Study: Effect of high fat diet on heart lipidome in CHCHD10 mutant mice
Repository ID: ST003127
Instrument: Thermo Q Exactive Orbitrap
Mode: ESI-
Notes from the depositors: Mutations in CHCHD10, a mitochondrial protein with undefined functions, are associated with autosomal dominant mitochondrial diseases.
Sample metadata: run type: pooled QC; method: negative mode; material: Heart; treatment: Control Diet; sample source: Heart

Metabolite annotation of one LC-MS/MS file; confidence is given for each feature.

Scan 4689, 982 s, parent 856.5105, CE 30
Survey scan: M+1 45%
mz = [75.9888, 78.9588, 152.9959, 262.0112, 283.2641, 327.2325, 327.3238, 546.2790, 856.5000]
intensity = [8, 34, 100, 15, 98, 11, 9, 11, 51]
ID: Lipid PS 40:6 (C46H78NO10P, [M+Na-2H]-); chains and positions are not fixed. This ion alone may not settle the call.
Peak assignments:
327.2325 C22H31O2-
283.2641 C18H35O2-
78.9588 O3P-

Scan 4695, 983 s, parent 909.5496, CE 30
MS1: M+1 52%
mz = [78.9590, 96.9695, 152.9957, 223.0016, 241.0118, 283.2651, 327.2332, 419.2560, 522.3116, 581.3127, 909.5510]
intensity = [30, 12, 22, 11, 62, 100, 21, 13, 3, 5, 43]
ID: Lipid: PI 18:0_22:6 (C49H83O13P, [M-H]-).
Peak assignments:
909.5510 C49H82O13P- precursor
419.2560 C21H40O6P-
327.2332 C22H31O2-
283.2651 C18H35O2-
241.0118 C6H10O8P-
223.0016 C6H8O7P-
152.9957 C3H6O5P-
96.9695 H2O4P-
78.9590 O3P-

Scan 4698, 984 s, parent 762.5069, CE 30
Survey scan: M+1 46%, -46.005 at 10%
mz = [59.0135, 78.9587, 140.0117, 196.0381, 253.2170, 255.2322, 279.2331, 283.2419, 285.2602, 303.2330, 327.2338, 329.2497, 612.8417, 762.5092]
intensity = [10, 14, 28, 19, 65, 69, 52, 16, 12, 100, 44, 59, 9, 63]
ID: Lipid: PE 38:6 (C43H74NO8P, [M-H]-). Only the total of carbons and double bonds is known.
Peak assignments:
762.5092 C43H73NO8P- precursor
327.2338 C22H31O2-
303.2330 C20H31O2-
279.2331 C18H31O2-
255.2322 C16H31O2-
253.2170 C16H29O2-
196.0381 C5H11NO5P-
140.0117 C2H7NO4P-
78.9587 O3P-
59.0135 C2H3O2-

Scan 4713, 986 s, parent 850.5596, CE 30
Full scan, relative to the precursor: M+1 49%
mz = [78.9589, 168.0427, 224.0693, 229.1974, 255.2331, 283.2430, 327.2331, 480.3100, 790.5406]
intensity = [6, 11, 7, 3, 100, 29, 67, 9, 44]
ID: PC 16:0_22:6, C46H80NO8P, [M+HCOO]-; phosphatidylcholine by its class-specific fragments.
Peak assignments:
790.5406 C45H77NO8P- loss of C2H4O2
480.3100 C23H47NO7P-
327.2331 C22H31O2-
283.2430 C21H31-
255.2331 C16H31O2-
224.0693 C7H15NO5P-
168.0427 C4H11NO4P-
78.9589 O3P-

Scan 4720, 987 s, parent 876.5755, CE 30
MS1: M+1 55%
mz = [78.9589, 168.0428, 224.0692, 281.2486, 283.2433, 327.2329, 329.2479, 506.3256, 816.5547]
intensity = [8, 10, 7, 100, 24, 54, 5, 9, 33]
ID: PC 18:1_22:6, C48H82NO8P, [M+HCOO]-; phosphatidylcholine by its class-specific fragments.
Peak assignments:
816.5547 C47H79NO8P- loss of C2H4O2
506.3256 C25H49NO7P-
329.2479 C22H33O2-
327.2329 C22H31O2-
283.2433 C21H31-
281.2486 C18H33O2-
224.0692 C7H15NO5P-
168.0428 C4H11NO4P-
78.9589 O3P-

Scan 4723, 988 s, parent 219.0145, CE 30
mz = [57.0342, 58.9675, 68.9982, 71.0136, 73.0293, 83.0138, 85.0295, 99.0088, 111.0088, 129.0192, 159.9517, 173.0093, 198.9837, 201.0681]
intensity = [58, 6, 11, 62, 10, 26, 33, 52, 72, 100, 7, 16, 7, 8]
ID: Composition C7H7O8-; not identified further.
Peak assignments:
173.0093 C6H5O6- loss of CH2O2
129.0192 C5H5O4- loss of C2H2O4
111.0088 C5H3O3-
99.0088 C4H3O3-
85.0295 C4H5O2-
83.0138 C4H3O2-
73.0293 C3H5O2-
71.0136 C3H3O2-
68.9982 C3HO2-
57.0342 C3H5O-

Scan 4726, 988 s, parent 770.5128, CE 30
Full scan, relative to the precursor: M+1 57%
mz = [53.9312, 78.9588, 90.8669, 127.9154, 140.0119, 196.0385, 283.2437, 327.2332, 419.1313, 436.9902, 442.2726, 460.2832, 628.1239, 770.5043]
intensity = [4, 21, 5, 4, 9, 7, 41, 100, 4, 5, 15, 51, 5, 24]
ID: Likely formula C45H74NO7P ([M-H]-, ion C45H73NO7P-). Likely class: Glycerophospholipids.
Peak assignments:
770.5043 C45H73NO7P- precursor
460.2832 C23H43NO6P-
442.2726 C23H41NO5P-
327.2332 C22H31O2-
283.2437 C21H31-
196.0385 C5H11NO5P-
140.0119 C2H7NO4P-
78.9588 O3P-

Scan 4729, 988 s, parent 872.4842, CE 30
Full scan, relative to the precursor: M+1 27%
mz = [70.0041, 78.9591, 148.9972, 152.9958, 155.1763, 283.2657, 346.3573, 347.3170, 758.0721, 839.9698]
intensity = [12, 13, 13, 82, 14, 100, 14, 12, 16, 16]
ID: Not annotated.

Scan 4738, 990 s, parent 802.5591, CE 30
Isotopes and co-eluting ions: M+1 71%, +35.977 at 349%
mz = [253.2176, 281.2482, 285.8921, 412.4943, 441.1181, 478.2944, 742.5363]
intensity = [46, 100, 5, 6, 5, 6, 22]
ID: Fragments are those of a phosphatidylcholine. Mass fits PC 16:1_18:1, C42H80NO8P, as [M+HCOO]-.
Peak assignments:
478.2944 C23H45NO7P-
281.2482 C18H33O2-
253.2176 C16H29O2-

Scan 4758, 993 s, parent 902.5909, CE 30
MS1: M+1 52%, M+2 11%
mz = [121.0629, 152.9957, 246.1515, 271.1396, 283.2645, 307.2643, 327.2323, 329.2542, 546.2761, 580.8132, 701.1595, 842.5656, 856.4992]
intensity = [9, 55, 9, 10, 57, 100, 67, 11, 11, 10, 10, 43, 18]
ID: Fragments are those of a phosphatidylcholine. Mass fits PC 20:2_22:6, C50H84NO8P, as [M+HCOO]-.
Peak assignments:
546.2761 C30H43O7P-•
327.2323 C22H31O2-
307.2643 C20H35O2-
283.2645 C18H35O2-
152.9957 C3H6O5P-

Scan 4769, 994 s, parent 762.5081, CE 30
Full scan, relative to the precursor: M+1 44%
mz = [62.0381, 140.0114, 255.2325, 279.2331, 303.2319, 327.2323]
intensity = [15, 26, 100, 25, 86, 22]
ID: Level 3: PE 38:6 | C43H74NO8P | [M-H]-.
Peak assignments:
327.2323 C22H31O2-
279.2331 C18H31O2-
255.2325 C16H31O2-
140.0114 C2H7NO4P-

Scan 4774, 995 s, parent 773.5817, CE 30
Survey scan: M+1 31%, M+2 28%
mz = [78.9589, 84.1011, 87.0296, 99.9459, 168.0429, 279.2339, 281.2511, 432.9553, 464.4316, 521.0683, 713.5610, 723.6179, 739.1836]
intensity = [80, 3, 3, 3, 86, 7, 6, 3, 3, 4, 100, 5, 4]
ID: [M+HCOO]- of SM 36:2;O2, C41H81N2O6P (rule-based lipid annotation).
Peak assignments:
713.5610 C40H78N2O6P- loss of C2H4O2
168.0429 C4H11NO4P-
78.9589 O3P-

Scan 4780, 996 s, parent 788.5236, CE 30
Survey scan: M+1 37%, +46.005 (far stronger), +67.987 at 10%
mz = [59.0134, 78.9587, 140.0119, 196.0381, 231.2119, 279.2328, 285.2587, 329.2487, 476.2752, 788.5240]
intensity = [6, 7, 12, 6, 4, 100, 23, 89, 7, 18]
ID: Fragments are those of a phosphatidylethanolamine. Mass fits PE 18:2_22:5, C45H76NO8P, as [M-H]-.
Peak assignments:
788.5240 C45H75NO8P- precursor
329.2487 C22H33O2-
285.2587 C21H33-
279.2328 C18H31O2-
231.2119 C17H27-
196.0381 C5H11NO5P-
140.0119 C2H7NO4P-
78.9587 O3P-
59.0134 C2H3O2-

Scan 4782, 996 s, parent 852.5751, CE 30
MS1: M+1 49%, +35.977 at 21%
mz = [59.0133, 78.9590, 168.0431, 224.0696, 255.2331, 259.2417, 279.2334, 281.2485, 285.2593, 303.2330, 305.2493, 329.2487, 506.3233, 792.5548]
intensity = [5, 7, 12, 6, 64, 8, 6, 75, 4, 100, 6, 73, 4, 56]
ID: Lipid: PC 38:5 (C46H82NO8P, [M+HCOO]-). Sum composition; the individual chains are not resolved.
Peak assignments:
792.5548 C45H79NO8P- loss of C2H4O2
329.2487 C22H33O2-
305.2493 C20H33O2-
303.2330 C20H31O2-
285.2593 C21H33-
281.2485 C18H33O2-
279.2334 C18H31O2-
255.2331 C16H31O2-
224.0696 C7H15NO5P-
168.0431 C4H11NO4P-
78.9590 O3P-
59.0133 C2H3O2-

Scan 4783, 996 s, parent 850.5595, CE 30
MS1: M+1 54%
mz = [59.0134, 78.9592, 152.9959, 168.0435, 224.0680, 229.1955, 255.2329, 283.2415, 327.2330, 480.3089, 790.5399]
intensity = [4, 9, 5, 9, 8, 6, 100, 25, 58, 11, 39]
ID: Fragments are those of a phosphatidylcholine. Mass fits PC 16:0_22:6, C46H80NO8P, as [M+HCOO]-.
Peak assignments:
790.5399 C45H77NO8P- loss of C2H4O2
480.3089 C23H47NO7P-
327.2330 C22H31O2-
255.2329 C16H31O2-
229.1955 C17H25-
168.0435 C4H11NO4P-
152.9959 C3H6O5P-
78.9592 O3P-
59.0134 C2H3O2-

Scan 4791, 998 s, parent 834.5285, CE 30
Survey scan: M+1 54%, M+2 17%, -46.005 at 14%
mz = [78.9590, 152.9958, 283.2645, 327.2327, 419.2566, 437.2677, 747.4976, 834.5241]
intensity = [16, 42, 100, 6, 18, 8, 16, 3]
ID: PS 18:0_22:6, C46H78NO10P, [M-H]-; phosphatidylserine by its class-specific fragments.
Peak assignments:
834.5241 C46H77NO10P- precursor
747.4976 C43H72O8P- loss of C3H5NO2
437.2677 C21H42O7P-
419.2566 C21H40O6P-
327.2327 C22H31O2-
283.2645 C18H35O2-
152.9958 C3H6O5P-
78.9590 O3P-

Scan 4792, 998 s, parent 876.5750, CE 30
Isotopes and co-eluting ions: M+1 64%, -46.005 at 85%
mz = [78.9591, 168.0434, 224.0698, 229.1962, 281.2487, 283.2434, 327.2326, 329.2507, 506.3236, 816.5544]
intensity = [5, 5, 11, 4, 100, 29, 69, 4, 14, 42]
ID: Lipid: PC 18:1_22:6 (C48H82NO8P, [M+HCOO]-).
Peak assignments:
816.5544 C47H79NO8P- loss of C2H4O2
506.3236 C25H49NO7P-
327.2326 C22H31O2-
283.2434 C21H31-
281.2487 C18H33O2-
224.0698 C7H15NO5P-
168.0434 C4H11NO4P-
78.9591 O3P-

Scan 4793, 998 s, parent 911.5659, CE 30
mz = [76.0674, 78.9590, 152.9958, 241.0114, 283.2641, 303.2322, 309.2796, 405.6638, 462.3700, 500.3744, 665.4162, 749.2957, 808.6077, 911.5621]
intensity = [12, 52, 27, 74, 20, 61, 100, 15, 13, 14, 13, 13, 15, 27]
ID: Head-group and chain ions give phosphatidylinositol: PI 20:1_20:4, C49H85O13P, [M-H]-.
Peak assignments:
911.5621 C49H84O13P- precursor
808.6077 C47H84O10-•
462.3700 C29H50O4-•
309.2796 C20H37O2-
303.2322 C20H31O2-
283.2641 C18H35O2-
241.0114 C6H10O8P-
152.9958 C3H6O5P-
78.9590 O3P-

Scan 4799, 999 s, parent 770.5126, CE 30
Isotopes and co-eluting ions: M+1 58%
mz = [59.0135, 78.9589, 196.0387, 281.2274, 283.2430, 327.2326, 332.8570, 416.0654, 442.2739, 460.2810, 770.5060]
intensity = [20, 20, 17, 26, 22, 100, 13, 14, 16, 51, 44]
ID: Likely formula C45H74NO7P ([M-H]-, ion C45H73NO7P-). Likely class: Glycerophospholipids.
Peak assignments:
770.5060 C45H73NO7P- precursor
442.2739 C23H41NO5P-
327.2326 C22H31O2-
283.2430 C21H31-
281.2274 C21H29-
196.0387 C5H11NO5P-
78.9589 O3P-
59.0135 C2H3O2-

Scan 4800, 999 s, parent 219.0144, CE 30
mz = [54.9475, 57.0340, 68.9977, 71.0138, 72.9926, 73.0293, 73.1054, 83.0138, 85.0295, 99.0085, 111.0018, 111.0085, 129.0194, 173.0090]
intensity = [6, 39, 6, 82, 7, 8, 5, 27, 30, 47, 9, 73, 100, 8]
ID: Composition C7H7O8-; not identified further.
Peak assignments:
173.0090 C6H5O6- loss of CH2O2
129.0194 C5H5O4- loss of C2H2O4
111.0085 C5H3O3-
99.0085 C4H3O3-
85.0295 C4H5O2-
83.0138 C4H3O2-
73.0293 C3H5O2-
72.9926 C2HO3-
71.0138 C3H3O2-
68.9977 C3HO2-
57.0340 C3H5O-

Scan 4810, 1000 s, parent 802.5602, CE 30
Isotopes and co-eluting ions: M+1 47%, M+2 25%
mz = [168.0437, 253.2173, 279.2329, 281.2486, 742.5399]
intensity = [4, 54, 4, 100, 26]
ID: PC 16:1_18:1, C42H80NO8P, [M+HCOO]-; phosphatidylcholine by its class-specific fragments.
Peak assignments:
742.5399 C41H77NO8P- loss of C2H4O2
281.2486 C18H33O2-
253.2173 C16H29O2-
168.0437 C4H11NO4P-

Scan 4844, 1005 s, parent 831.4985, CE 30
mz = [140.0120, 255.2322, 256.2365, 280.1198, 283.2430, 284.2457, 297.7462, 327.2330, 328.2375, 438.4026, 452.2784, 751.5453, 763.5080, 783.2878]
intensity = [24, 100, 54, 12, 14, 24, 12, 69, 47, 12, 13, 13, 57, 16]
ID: No annotation.

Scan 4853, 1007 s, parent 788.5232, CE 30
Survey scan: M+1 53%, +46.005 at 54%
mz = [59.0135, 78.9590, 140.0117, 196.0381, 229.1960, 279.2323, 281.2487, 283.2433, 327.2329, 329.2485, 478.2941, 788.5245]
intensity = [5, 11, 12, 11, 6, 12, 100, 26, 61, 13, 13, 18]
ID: phosphatidylethanolamine; PE 18:1_22:6; C45H76NO8P; [M-H]-.
Peak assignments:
788.5245 C45H75NO8P- precursor
478.2941 C23H45NO7P-
329.2485 C22H33O2-
327.2329 C22H31O2-
283.2433 C21H31-
281.2487 C18H33O2-
279.2323 C18H31O2-
229.1960 C17H25-
196.0381 C5H11NO5P-
140.0117 C2H7NO4P-
78.9590 O3P-
59.0135 C2H3O2-

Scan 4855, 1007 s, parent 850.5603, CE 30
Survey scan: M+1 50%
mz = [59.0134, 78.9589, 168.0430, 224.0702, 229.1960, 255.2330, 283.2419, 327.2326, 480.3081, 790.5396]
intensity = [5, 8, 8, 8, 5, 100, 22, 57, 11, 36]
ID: [M+HCOO]- of PC 16:0_22:6, C46H80NO8P (rule-based lipid annotation).
Peak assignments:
790.5396 C45H77NO8P- loss of C2H4O2
480.3081 C23H47NO7P-
327.2326 C22H31O2-
255.2330 C16H31O2-
229.1960 C17H25-
224.0702 C7H15NO5P-
168.0430 C4H11NO4P-
78.9589 O3P-
59.0134 C2H3O2-

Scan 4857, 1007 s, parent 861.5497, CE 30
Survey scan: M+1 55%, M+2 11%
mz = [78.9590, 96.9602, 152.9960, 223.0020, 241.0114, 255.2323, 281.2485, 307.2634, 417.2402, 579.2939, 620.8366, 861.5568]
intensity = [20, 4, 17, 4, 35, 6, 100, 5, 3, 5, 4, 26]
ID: Level 3: PI 18:1_18:1 | C45H83O13P | [M-H]-. Double-bond positions are not determined.
Peak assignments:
861.5568 C45H82O13P- precursor
579.2939 C27H48O11P-
307.2634 C20H35O2-
281.2485 C18H33O2-
255.2323 C16H31O2-
241.0114 C6H10O8P-
223.0020 C6H8O7P-
152.9960 C3H6O5P-
78.9590 O3P-

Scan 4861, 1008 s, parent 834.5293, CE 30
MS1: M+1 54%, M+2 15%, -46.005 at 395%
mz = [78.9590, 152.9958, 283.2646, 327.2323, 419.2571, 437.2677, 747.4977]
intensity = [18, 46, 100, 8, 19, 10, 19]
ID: [M-H]- of PS 18:0_22:6, C46H78NO10P (rule-based lipid annotation).
Peak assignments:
747.4977 C43H72O8P- loss of C3H5NO2
437.2677 C21H42O7P-
419.2571 C21H40O6P-
327.2323 C22H31O2-
283.2646 C18H35O2-
152.9958 C3H6O5P-
78.9590 O3P-

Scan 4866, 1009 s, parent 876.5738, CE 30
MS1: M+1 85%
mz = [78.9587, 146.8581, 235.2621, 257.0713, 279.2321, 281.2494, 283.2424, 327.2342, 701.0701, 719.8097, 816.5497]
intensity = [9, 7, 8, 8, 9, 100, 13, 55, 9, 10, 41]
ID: phosphatidylcholine; PC 18:1_22:6; C48H82NO8P; [M+HCOO]-. Double-bond positions are not determined.
Peak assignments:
283.2424 C21H31-
281.2494 C18H33O2-
279.2321 C18H31O2-
78.9587 O3P-

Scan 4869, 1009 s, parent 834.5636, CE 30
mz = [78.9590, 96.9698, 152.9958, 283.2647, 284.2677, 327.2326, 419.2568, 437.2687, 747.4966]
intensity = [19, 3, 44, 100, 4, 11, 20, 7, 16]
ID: Likely formula C47H82NO9P ([M-H]-, ion C47H81NO9P-). Likely class: Glycerophospholipids.
Ranked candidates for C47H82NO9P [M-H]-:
CCCCCC=CCC=CCC=CCC=CCC=CCCC(=O)OC(COC(=O)CCCCCCCCCCCCCCCCC)COP(=O)(O)OCC(N)C(C)=O: 0.48
other: 0.52
Peak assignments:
747.4966 C43H72O8P- loss of C4H9NO
437.2687 C28H37O4-
419.2568 C21H40O6P-
327.2326 C22H31O2-
283.2647 C18H35O2-
152.9958 C3H6O5P-
78.9590 O3P-

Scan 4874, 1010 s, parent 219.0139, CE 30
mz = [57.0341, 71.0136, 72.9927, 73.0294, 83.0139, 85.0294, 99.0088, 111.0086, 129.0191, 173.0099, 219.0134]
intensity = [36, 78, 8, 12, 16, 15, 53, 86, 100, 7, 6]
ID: Composition C7H7O8-; not identified further.
Peak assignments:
219.0134 C7H7O8- precursor
173.0099 C6H5O6- loss of CH2O2
129.0191 C5H5O4- loss of C2H2O4
111.0086 C5H3O3-
99.0088 C4H3O3-
85.0294 C4H5O2-
83.0139 C4H3O2-
73.0294 C3H5O2-
72.9927 C2HO3-
71.0136 C3H3O2-
57.0341 C3H5O-

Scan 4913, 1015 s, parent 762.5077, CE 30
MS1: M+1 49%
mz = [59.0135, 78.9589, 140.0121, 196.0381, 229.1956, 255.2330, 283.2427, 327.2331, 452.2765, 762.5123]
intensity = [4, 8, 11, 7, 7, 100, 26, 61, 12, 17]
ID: phosphatidylethanolamine; PE 16:0_22:6; C43H74NO8P; [M-H]-.
Peak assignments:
762.5123 C43H73NO8P- precursor
327.2331 C22H31O2-
283.2427 C21H31-
255.2330 C16H31O2-
229.1956 C17H25-
196.0381 C5H11NO5P-
140.0121 C2H7NO4P-
78.9589 O3P-
